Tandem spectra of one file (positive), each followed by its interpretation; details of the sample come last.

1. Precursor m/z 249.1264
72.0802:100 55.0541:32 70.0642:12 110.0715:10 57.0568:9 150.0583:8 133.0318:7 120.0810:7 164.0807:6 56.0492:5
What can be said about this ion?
Ion C10H21N2O3S+, likely [M+H]+ of C10H20N2O3S; structure open. Likely class: Carboxylic acids and derivatives. RT = 4.5 min.
Fragment ions: 55.0541 = C4H7+ | 56.0492 = C3H6N+ | 72.0802 = C4H10N+ | 120.0810 = C8H10N+ | 133.0318 = C5H9O2S+ | 150.0583 = C5H12NO2S+ (loss of C5H9NO)

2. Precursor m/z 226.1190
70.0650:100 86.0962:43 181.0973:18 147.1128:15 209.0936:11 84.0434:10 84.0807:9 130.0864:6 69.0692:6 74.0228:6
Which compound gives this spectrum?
Tentative composition C10H16N3O3+. RT = 4.5 min.
Possible structures for C10H15N3O3 [M+H]+ (probability): 5-oxo-N-(pyrrolidine-2-carbonyl)pyrrolidine-2-carboxamide, O=C1CCC(C(=O)NC(=O)C2CCCN2)N1 (24%) | other (76%)
Fragment ions: 69.0692 = C5H9+ | 70.0650 = C4H8N+ | 74.0228 = C2H4NO2+ | 84.0807 = C5H10N+ | 86.0962 = C5H12N+ | 130.0864 = C6H12NO2+ (loss of C4H4N2O) | 181.0973 = C9H13N2O2+ (loss of CH3NO)

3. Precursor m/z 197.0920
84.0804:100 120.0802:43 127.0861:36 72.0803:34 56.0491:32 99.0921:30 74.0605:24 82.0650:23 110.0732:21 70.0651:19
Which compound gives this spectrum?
The ion is C9H13N2O3+. RT = 5.4 min.
Fragment ions: 56.0491 = C3H6N+ | 70.0651 = C4H8N+ | 72.0803 = C4H10N+ | 74.0605 = C3H8NO+ | 82.0650 = C5H8N+ | 84.0804 = C5H10N+ | 99.0921 = C5H11N2+ (loss of C4H2O3) | 120.0802 = C8H10N+ (loss of CH3NO3) | 127.0861 = C6H11N2O+ (loss of C3H2O2)

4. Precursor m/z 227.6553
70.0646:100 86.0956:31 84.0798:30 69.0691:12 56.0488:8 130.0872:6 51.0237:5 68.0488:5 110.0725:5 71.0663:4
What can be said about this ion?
Unassigned. RT = 4.5 min

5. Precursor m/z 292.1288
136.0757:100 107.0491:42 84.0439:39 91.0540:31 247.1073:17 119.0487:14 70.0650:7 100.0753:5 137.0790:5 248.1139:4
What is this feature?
Ion C14H18N3O4+, likely [M+H]+ of C14H17N3O4; structure open. RT = 4.3 min.
Fragment ions: 70.0650 = C4H8N+ | 84.0439 = C4H6NO+ | 91.0540 = C7H7+ | 100.0753 = C5H10NO+ | 107.0491 = C7H7O+ | 119.0487 = C8H7O+ | 136.0757 = C8H10NO+ | 247.1073 = C13H15N2O3+ (loss of CH3NO)

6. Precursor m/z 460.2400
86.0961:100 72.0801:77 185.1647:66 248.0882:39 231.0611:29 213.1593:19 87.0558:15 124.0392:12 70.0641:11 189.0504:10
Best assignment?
The ion is C19H34N5O8+. RT = 5.4 min.
Fragment ions: 72.0801 = C4H10N+ | 86.0961 = C5H12N+ | 87.0558 = C3H7N2O+ | 124.0392 = C6H6NO2+ | 185.1647 = C10H21N2O+ | 189.0504 = C6H9N2O5+ | 213.1593 = C11H21N2O2+ | 231.0611 = C8H11N2O6+ | 248.0882 = C8H14N3O6+

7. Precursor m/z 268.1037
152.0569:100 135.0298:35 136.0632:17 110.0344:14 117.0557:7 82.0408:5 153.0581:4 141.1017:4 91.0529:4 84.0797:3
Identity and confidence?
[M+H]+ of C10H13N5O4. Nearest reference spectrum 2'-Deoxyguanosine, Nc1nc(=O)c2ncn(C3CC(O)C(CO)O3)c2[nH]1; the fit is partial, so an isomer is as likely. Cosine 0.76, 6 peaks. RT = 3.9 min.
Fragment ions: 82.0408 = C3H4N3+ | 110.0344 = C4H4N3O+ | 117.0557 = C5H9O3+ | 135.0298 = C5H3N4O+ | 152.0569 = C5H6N5O+

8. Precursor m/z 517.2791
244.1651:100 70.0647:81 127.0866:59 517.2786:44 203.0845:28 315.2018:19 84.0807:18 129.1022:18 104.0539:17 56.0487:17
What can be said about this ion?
Ion C22H41N6O6S+, likely [M+H]+ of C22H40N6O6S; structure open. RT = 3.5 min.
Possible structures for C22H40N6O6S [M+H]+ (probability): CSCCC(NC(=O)C(C)N)C(=O)NC(C)C(=O)N1CCCC1C(=O)NC(CCCCN)C(=O)O (in silico) (16%) | other (84%)
Fragment ions: 56.0487 = C3H6N+ | 70.0647 = C4H8N+ | 84.0807 = C5H10N+ | 104.0539 = C4H10NS+ | 127.0866 = C6H11N2O+ | 129.1022 = C6H13N2O+ | 203.0845 = C8H15N2O2S+ | 244.1651 = C11H22N3O3+ | 517.2786 = C22H41N6O6S+ (precursor)

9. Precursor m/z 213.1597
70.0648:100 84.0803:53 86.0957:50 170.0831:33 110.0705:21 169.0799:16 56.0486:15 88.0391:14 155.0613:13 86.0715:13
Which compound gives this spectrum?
The ion is C11H21N2O2+. RT = 5.9 min.
Possible structures for C11H20N2O2 [M+H]+ (probability): 1,4'-Bipiperidine-1'-carboxylic acid, O=C(O)N1CCC(N2CCCCC2)CC1 (14%) | other (86%)
Fragment ions: 56.0486 = C3H6N+ | 70.0648 = C4H8N+ | 84.0803 = C5H10N+ | 86.0957 = C5H12N+ | 88.0391 = C3H6NO2+

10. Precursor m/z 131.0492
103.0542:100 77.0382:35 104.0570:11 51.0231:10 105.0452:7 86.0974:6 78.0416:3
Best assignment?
The ion is C9H7O+. RT = 3.5 min.
Fragment ions: 51.0231 = C4H3+ (loss of C5H4O) | 77.0382 = C6H5+ (loss of C3H2O) | 103.0542 = C8H7+ (loss of CO)

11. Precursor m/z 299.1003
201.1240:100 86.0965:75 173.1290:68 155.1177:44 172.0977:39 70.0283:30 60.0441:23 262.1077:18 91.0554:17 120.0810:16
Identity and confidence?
Ion C9H20N2O7P+, likely [M+H]+ of C9H19N2O7P; structure open. Likely class: Carboxylic acids and derivatives. RT = 4.9 min.
Possible structures for C9H19N2O7P [M+H]+ (probability): CC(C)CC(NC(=O)C(N)COP(=O)(O)O)C(=O)O (in silico) (7%) | CCC(C)C(NC(=O)C(N)COP(=O)(O)O)C(=O)O (in silico) (4%) | other (89%)
Fragment ions: 60.0441 = C2H6NO+ | 70.0283 = C3H4NO+ | 86.0965 = C5H12N+ | 120.0810 = C8H10N+ | 155.1177 = C8H15N2O+ | 172.0977 = C8H14NO3+ | 173.1290 = C8H17N2O2+ | 201.1240 = C9H17N2O3+ (loss of H3PO4)

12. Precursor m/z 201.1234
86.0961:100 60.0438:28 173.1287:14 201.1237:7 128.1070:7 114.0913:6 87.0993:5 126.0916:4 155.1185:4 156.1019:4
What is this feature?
Level 3: related to the [M+H]+ ion of Ser-Ile, CCC(C)C(NC(=O)C(N)CO)C(=O)O, with -H2O (-18.0106 Da). That gives C9H17N2O3+. The formula is firmer than the structure. RT = 5.1 min.
Fragment ions: 60.0438 = C2H6NO+ | 86.0961 = C5H12N+ | 114.0913 = C6H12NO+ (loss of C3H5NO2) | 126.0916 = C7H12NO+ (loss of C2H5NO2) | 128.1070 = C7H14NO+ (loss of C2H3NO2) | 155.1185 = C8H15N2O+ (loss of CH2O2) | 173.1287 = C8H17N2O2+ (loss of CO) | 201.1237 = C9H17N2O3+ (precursor)

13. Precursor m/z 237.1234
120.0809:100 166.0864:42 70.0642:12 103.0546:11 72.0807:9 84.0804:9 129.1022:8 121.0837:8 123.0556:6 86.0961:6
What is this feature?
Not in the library, but it fragments like Glycyl-L-phenylalanine (NCC(=O)NC(Cc1ccccc1)C(=O)O) offset by +14.0157 = +CH2. Formula C12H16N2O3, [M+H]+. The formula is firmer than the structure. RT = 6.0 min.
Fragment ions: 70.0642 = C4H8N+ | 72.0807 = C4H10N+ | 84.0804 = C5H10N+ | 86.0961 = C5H12N+ | 103.0546 = C8H7+ | 120.0809 = C8H10N+ | 129.1022 = C6H13N2O+ | 166.0864 = C9H12NO2+ (loss of C3H5NO)

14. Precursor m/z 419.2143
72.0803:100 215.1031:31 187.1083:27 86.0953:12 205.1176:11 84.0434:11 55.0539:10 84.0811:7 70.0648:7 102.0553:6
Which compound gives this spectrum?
Ion C17H31N4O8+, likely [M+H]+ of C17H30N4O8; structure open. RT = 5.6 min.
Fragment ions: 55.0539 = C4H7+ | 70.0648 = C4H8N+ | 72.0803 = C4H10N+ | 84.0811 = C5H10N+ | 102.0553 = C4H8NO2+ | 187.1083 = C8H15N2O3+ | 205.1176 = C8H17N2O4+ | 215.1031 = C9H15N2O4+

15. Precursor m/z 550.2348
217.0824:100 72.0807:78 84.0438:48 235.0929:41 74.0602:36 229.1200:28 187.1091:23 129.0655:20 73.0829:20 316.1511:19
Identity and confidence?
Ion C21H36N5O12+, likely [M+H]+ of C21H35N5O12; structure open. RT = 4.0 min.
Possible structures for C21H35N5O12 [M+H]+ (probability): CC(C)C(NC(=O)C(CC(=O)O)NC(=O)C(N)C(C)O)C(=O)NC(CCC(=O)O)C(=O)NC(CO)C(=O)O (in silico) (13%) | other (87%)
Fragment ions: 72.0807 = C4H10N+ | 74.0602 = C3H8NO+ | 84.0438 = C4H6NO+ | 129.0655 = C5H9N2O2+ | 217.0824 = C8H13N2O5+ | 235.0929 = C8H15N2O6+ | 316.1511 = C13H22N3O6+

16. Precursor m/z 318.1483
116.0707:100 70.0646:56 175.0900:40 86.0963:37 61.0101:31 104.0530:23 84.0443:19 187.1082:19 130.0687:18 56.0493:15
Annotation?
Ion C13H24N3O4S+, likely [M+H]+ of C13H23N3O4S; structure open. RT = 5.8 min.
Possible structures for C13H23N3O4S [M+H]+ (probability): Met-Ala-Pro, CSCCC(N)C(=O)NC(C)C(=O)N1CCCC1C(=O)O (43%) | other (57%)
Fragment ions: 56.0493 = C3H6N+ | 61.0101 = C2H5S+ | 70.0646 = C4H8N+ | 84.0443 = C4H6NO+ | 86.0963 = C5H12N+ | 104.0530 = C4H10NS+ | 116.0707 = C5H10NO2+ | 130.0687 = C6H12NS+ | 175.0900 = C7H15N2OS+ | 187.1082 = C8H15N2O3+

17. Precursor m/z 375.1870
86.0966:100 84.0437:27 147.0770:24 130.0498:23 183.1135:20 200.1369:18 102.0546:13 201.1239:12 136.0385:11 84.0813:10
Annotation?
Ion C15H27N4O7+, likely [M+H]+ of C15H26N4O7; structure open. RT = 4.3 min.
Fragment ions: 84.0437 = C4H6NO+ | 84.0813 = C5H10N+ | 86.0966 = C5H12N+ | 102.0546 = C4H8NO2+ | 130.0498 = C5H8NO3+ | 136.0385 = C7H6NO2+ | 147.0770 = C5H11N2O3+ | 183.1135 = C9H15N2O2+ | 201.1239 = C9H17N2O3+

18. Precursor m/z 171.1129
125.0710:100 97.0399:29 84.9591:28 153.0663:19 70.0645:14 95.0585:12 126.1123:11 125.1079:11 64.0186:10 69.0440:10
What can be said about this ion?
Ion C8H15N2O2+, likely [M+H]+ of C8H14N2O2; structure open. RT = 4.8 min.
Possible structures for C8H14N2O2 [M+H]+ (probability): 2-cyano-N-(3-ethoxypropyl)acetamide, CCOCCCNC(=O)CC#N (7%) | CCOC(=O)N1C=CN(C)CC1 (in silico) (3%) | other (90%)
Fragment ions: 64.0186 = C4H2N+ | 69.0440 = C3H5N2+ | 70.0645 = C4H8N+ | 97.0399 = C4H5N2O+ (loss of C4H10O) | 125.0710 = C6H9N2O+ (loss of C2H6O) | 125.1079 = C7H13N2+ (loss of CH2O2)

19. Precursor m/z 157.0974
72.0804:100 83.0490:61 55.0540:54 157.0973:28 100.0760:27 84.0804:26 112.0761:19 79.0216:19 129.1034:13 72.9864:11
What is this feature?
Ion C7H13N2O2+, likely [M+H]+ of C7H12N2O2; structure open. RT = 3.9 min.
Fragment ions: 55.0540 = C4H7+ | 72.0804 = C4H10N+ (loss of C3H3NO2) | 83.0490 = C5H7O+ (loss of C2H6N2O) | 84.0804 = C5H10N+ (loss of C2H3NO2) | 100.0760 = C5H10NO+ (loss of C2H3NO) | 112.0761 = C6H10NO+ (loss of CH3NO) | 157.0973 = C7H13N2O2+ (precursor)

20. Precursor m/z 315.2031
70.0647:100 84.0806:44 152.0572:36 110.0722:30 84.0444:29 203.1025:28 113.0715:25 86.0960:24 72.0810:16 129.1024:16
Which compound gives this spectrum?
Ion C14H27N4O4+, likely [M+H]+ of C14H26N4O4; structure open. RT = 5.6 min.
Fragment ions: 70.0647 = C4H8N+ | 72.0810 = C4H10N+ | 84.0444 = C4H6NO+ | 84.0806 = C5H10N+ | 86.0960 = C5H12N+ | 110.0722 = C5H8N3+ | 113.0715 = C5H9N2O+ | 129.1024 = C6H13N2O+ | 152.0572 = C7H8N2O2+• | 203.1025 = C8H15N2O4+

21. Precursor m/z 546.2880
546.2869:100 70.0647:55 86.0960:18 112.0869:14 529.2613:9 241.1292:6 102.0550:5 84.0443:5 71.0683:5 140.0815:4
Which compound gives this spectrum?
The ion is C22H40N7O9+. RT = 5.1 min.
Fragment ions: 70.0647 = C4H8N+ | 84.0443 = C4H6NO+ | 86.0960 = C5H12N+ | 102.0550 = C4H8NO2+ | 112.0869 = C5H10N3+ | 140.0815 = C6H10N3O+ | 529.2613 = C22H37N6O9+ (loss of NH3) | 546.2869 = C22H40N7O9+ (precursor)

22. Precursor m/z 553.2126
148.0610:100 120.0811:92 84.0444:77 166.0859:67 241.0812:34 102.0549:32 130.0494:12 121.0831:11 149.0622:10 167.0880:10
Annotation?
Ion C24H33N4O11+, likely [M+H]+ of C24H32N4O11; structure open. RT = 3.6 min.
Possible structures for C24H32N4O11 [M+H]+ (probability): NC(CCC(=O)O)C(=O)NC(CCC(=O)O)C(=O)NC(CCC(=O)O)C(=O)NC(Cc1ccccc1)C(=O)O (in silico) (13%) | other (87%)
Fragment ions: 84.0444 = C4H6NO+ | 102.0549 = C4H8NO2+ | 120.0811 = C8H10N+ | 130.0494 = C5H8NO3+ | 148.0610 = C5H10NO4+ | 166.0859 = C9H12NO2+ | 241.0812 = C10H13N2O5+

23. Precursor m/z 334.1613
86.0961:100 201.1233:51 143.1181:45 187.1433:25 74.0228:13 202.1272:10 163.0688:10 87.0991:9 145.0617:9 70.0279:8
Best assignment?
Ion C13H24N3O7+, likely [M+H]+ of C13H23N3O7; structure open. RT = 4.2 min.
Fragment ions: 70.0279 = C3H4NO+ | 74.0228 = C2H4NO2+ | 86.0961 = C5H12N+ | 143.1181 = C7H15N2O+ | 145.0617 = C5H9N2O3+ | 187.1433 = C9H19N2O2+ | 201.1233 = C9H17N2O3+

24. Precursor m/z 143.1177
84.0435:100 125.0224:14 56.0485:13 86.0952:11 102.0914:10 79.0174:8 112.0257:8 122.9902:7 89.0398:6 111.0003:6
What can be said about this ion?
The ion is C7H15N2O+. Possibly formed in the source. RT = 4.2 min.
Fragment ions: 84.0435 = C4H6NO+ (loss of C3H9N) | 102.0914 = C5H12NO+ (loss of C2H3N)

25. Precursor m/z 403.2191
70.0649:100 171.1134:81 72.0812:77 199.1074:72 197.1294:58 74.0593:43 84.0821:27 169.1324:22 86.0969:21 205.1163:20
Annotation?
Ion C17H31N4O7+, likely [M+H]+ of C17H30N4O7; structure open. RT = 4.7 min.
Possible structures for C17H30N4O7 [M+H]+ (probability): CC(C)C(NC(=O)C1CCCN1C(=O)C(N)C(C)O)C(=O)NC(CO)C(=O)O (in silico) (19%) | other (81%)
Fragment ions: 70.0649 = C4H8N+ | 72.0812 = C4H10N+ | 74.0593 = C3H8NO+ | 86.0969 = C5H12N+ | 171.1134 = C8H15N2O2+ | 197.1294 = C10H17N2O2+ | 199.1074 = C9H15N2O3+

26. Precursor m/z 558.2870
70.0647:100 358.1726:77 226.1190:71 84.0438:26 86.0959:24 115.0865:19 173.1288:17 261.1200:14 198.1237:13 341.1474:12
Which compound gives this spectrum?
Ion C23H40N7O9+, likely [M+H]+ of C23H39N7O9; structure open. Likely class: Polypeptides. RT = 5.9 min.
Possible structures for C23H39N7O9 [M+H]+ (probability): CC(C)CC(NC(=O)C(N)CO)C(=O)N1CCCC1C(=O)NC(CCC(N)=O)C(=O)NC(CC(N)=O)C(=O)O (11%) | CCC(C)C(NC(=O)C(N)CO)C(=O)N1CCCC1C(=O)NC(CCC(N)=O)C(=O)NC(CC(N)=O)C(=O)O (in silico) (3%) | other (86%)
Fragment ions: 70.0647 = C4H8N+ | 84.0438 = C4H6NO+ | 86.0959 = C5H12N+ | 115.0865 = C5H11N2O+ | 173.1288 = C8H17N2O2+ | 198.1237 = C9H16N3O2+ | 226.1190 = C10H16N3O3+ | 261.1200 = C9H17N4O5+ | 341.1474 = C16H23NO7+• | 358.1726 = C14H24N5O6+

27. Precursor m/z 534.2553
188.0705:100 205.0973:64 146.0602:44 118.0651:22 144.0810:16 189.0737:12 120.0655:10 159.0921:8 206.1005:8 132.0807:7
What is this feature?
The ion is C25H36N5O8+. RT = 6.0 min.
Fragment ions: 118.0651 = C8H8N+ | 120.0655 = C4H10NO3+ | 132.0807 = C9H10N+ | 144.0810 = C10H10N+ | 146.0602 = C9H8NO+ | 159.0921 = C10H11N2+ | 188.0705 = C11H10NO2+ | 205.0973 = C11H13N2O2+

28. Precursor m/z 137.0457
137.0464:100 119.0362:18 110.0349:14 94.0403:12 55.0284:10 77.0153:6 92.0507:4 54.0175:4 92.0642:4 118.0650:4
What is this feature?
Ion C5H5N4O+, likely [M+H]+ of C5H4N4O; structure open. RT = 3.9 min.
Possible structures for C5H4N4O [M+H]+ (probability): Hypoxanthine, Oc1ncnc2nc[nH]c12 (18%) | Allopurinol, Oc1ncnc2n[nH]cc12 (9%) | 4-amino-1H-imidazole-5-carbonyl cyanide, N#CC(=O)c1[nH]cnc1N (3%) | other (70%)
Fragment ions: 55.0284 = C2H3N2+ (loss of C3H2N2O) | 94.0403 = C4H4N3+ (loss of HNCO) | 110.0349 = C4H4N3O+ (loss of HCN) | 119.0362 = C5H3N4+ (loss of H2O) | 137.0464 = C5H5N4O+ (precursor)

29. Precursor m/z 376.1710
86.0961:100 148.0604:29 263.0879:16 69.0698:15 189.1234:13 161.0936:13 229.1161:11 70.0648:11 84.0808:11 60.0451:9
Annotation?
Ion C15H26N3O8+, likely [M+H]+ of C15H25N3O8; structure open. RT = 4.5 min.
Possible structures for C15H25N3O8 [M+H]+ (probability): Ile-Asp-Glu, CCC(C)C(N)C(=O)NC(CC(=O)O)C(=O)NC(CCC(=O)O)C(=O)O (23%) | Leu-Asp-Glu, CC(C)CC(N)C(=O)NC(CC(=O)O)C(=O)NC(CCC(=O)O)C(=O)O (4%) | other (73%)
Fragment ions: 60.0451 = C2H6NO+ | 69.0698 = C5H9+ | 70.0648 = C4H8N+ | 84.0808 = C5H10N+ | 86.0961 = C5H12N+ | 148.0604 = C5H10NO4+ | 189.1234 = C8H17N2O3+ | 263.0879 = C9H15N2O7+

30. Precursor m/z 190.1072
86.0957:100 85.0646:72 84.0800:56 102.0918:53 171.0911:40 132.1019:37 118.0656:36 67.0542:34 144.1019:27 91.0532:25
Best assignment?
The ion is C8H16NO4+. RT = 4.1 min.
Fragment ions: 67.0542 = C5H7+ | 84.0800 = C5H10N+ | 85.0646 = C5H9O+ | 86.0957 = C5H12N+ | 102.0918 = C5H12NO+ (loss of C3H4O3) | 118.0656 = C8H8N+ (loss of H8O4) | 132.1019 = C6H14NO2+ (loss of C2H2O2) | 144.1019 = C7H14NO2+ (loss of CH2O2)

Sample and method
Sample origin: Pseudomonas aeruginosa
Mass spectrometer: timsTOF Pro
Preparation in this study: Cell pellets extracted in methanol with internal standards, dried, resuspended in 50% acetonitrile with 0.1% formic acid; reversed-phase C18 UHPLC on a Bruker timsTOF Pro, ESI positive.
Medium: LB medium
Time: grown to OD600 about 2
Strain: isolate CH2682
Extract: methanol
Material: bacterial cell pellet
Method: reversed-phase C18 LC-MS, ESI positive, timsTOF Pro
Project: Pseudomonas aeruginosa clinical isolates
